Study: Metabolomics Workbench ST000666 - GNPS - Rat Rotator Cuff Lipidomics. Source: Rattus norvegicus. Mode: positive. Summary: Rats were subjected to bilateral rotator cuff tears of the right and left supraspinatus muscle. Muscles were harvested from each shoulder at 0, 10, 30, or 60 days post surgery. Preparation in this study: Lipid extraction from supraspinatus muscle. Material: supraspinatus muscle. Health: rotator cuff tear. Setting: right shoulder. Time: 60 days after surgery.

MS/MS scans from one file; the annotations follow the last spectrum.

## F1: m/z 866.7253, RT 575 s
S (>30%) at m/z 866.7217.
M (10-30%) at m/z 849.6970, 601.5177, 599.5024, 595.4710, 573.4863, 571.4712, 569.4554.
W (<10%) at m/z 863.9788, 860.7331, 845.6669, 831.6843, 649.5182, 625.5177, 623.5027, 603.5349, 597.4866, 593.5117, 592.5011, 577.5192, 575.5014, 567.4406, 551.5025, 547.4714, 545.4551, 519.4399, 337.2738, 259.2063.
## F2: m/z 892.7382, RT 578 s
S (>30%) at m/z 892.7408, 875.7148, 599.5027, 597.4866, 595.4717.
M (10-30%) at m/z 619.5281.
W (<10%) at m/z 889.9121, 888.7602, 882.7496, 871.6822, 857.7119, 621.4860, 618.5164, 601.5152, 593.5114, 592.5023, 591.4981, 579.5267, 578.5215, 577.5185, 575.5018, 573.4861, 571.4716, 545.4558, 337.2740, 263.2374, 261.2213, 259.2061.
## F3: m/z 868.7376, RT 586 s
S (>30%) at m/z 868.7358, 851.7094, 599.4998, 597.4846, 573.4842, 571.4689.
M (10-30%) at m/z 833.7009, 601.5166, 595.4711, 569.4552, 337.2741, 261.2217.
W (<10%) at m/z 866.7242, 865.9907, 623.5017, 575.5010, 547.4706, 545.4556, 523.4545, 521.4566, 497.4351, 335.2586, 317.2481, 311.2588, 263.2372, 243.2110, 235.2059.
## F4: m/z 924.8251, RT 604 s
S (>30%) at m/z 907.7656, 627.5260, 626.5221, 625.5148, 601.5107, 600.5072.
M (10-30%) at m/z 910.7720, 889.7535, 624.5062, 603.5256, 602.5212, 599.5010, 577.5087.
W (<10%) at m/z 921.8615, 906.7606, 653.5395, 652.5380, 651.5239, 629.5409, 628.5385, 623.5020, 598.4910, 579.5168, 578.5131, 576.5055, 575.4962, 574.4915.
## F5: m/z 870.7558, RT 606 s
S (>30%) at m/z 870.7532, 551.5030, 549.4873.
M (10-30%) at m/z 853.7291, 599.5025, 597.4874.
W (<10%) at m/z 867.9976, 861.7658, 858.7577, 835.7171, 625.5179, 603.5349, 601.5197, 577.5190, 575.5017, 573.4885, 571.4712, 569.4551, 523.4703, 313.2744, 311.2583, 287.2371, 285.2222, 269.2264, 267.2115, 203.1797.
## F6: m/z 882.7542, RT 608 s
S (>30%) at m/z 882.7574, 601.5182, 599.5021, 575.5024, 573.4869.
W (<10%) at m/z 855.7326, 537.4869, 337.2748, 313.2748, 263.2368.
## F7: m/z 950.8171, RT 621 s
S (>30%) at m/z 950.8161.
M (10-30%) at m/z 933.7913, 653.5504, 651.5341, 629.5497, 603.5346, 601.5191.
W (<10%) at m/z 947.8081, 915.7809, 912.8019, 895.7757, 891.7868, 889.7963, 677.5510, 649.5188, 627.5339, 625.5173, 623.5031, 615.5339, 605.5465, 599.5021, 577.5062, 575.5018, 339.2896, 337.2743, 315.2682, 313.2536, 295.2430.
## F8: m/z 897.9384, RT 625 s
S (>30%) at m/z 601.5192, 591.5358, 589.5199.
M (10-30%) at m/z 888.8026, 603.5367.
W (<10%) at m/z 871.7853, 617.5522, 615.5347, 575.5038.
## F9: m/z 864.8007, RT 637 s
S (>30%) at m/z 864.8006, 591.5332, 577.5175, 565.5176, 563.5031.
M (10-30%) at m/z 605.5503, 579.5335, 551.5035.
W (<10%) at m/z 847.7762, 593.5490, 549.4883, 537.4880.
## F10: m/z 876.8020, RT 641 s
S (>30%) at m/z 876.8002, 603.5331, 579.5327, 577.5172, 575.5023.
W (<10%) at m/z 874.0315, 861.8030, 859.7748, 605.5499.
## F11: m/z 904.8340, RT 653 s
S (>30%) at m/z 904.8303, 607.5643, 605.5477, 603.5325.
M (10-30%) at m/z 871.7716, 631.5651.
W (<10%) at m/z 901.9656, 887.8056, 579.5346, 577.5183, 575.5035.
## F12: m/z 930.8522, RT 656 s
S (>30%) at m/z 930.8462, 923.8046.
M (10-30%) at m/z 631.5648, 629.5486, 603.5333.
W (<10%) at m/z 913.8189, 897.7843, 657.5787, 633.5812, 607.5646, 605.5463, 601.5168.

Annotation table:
F1 (866.7253): Peaks explained: 849.6970 C55H93O6+, 569.4554 C37H61O4+. [M+NH4]+ of TG 52:7, C55H92O6 (rule-based lipid annotation). Sum composition; the individual chains are not resolved.
F2 (892.7382): Main product ions: 875.7148 C57H95O6+, 599.5027 C39H67O4+, 597.4866 C39H65O4+, 595.4717 C39H63O4+. Level 3: TG 54:8 | C57H94O6 | [M+NH4]+. Sum composition; the individual chains are not resolved.
F3 (868.7376): Level 3: TG 52:6 | C55H94O6 | [M+NH4]+.
F4 (924.8251): Not annotated.
F5 (870.7558): triacylglycerol; TG 52:5; C55H96O6; [M+NH4]+. Sum composition; the individual chains are not resolved.
F6 (882.7542): Ion C56H100NO6+, likely [M+NH4]+ of C56H96O6; structure open.
F7 (950.8171): Ion formula C61H108NO6+; adduct and structure open. Likely class: Glycerolipids.
F8 (897.9384): No confident match or formula.
F9 (864.8007): Lipid: TG 51:1 (C54H102O6, [M+NH4]+).
F10 (876.8020): [M+NH4]+ of TG 52:2, C55H102O6 (rule-based lipid annotation). Sum composition; the individual chains are not resolved.
F11 (904.8340): triacylglycerol; TG 54:2; C57H106O6; [M+NH4]+. Only the total of carbons and double bonds is known.
F12 (930.8522): triacylglycerol; TG 56:3; C59H108O6; [M+NH4]+.
